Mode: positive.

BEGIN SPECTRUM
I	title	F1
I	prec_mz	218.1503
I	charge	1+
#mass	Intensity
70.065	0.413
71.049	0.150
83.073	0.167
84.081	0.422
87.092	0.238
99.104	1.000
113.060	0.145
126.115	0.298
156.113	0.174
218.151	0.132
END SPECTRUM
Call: Best ion formula, uncertain: C9H20N3O3+. Estimated probability 0.55. Observed at 84 s.
Assigned peaks: m/z 70.065 C4H8N+; m/z 71.049 C4H7O+; m/z 84.081 C5H10N+; m/z 87.092 C4H11N2+; m/z 113.060 C6H9O2+; m/z 156.113 C7H14N3O+; m/z 218.151 precursor

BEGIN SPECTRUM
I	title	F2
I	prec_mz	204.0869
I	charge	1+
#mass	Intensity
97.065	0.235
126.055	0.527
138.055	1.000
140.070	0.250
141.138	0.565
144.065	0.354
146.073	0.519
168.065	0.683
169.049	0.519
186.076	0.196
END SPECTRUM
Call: Ion formula C8H14NO5+; adduct and structure open. Estimated probability 1.00. Observed at 82 s.
Assigned peaks: m/z 97.065 C6H9O+; m/z 126.055 C6H8NO2+; m/z 138.055 C7H8NO2+; m/z 140.070 C7H10NO2+; m/z 144.065 C6H10NO3+; m/z 168.065 C8H10NO3+; m/z 169.049 C8H9O4+; m/z 186.076 C8H12NO4+

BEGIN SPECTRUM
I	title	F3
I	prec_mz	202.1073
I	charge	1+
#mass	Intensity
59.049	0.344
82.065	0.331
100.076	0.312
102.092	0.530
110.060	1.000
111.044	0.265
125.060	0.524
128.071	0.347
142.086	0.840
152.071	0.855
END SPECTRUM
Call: Ion formula C9H16NO4+; adduct and structure open. Estimated probability 0.93. Observed at 84 s.
Assigned peaks: m/z 59.049 C3H7O+; m/z 82.065 C5H8N+; m/z 100.076 C5H10NO+; m/z 102.092 C5H12NO+; m/z 110.060 C6H8NO+; m/z 111.044 C6H7O2+; m/z 125.060 C7H9O2+; m/z 128.071 C6H10NO2+; m/z 142.086 C7H12NO2+; m/z 152.071 C8H10NO2+

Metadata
Study organism: Cyanobacteria
Acquired on: Q Exactive
Study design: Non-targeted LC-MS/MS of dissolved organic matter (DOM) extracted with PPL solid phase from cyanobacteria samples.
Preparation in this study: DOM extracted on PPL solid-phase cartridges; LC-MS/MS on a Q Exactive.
Material: dissolved organic matter PPL extract
Extract: PPL solid phase extraction
Data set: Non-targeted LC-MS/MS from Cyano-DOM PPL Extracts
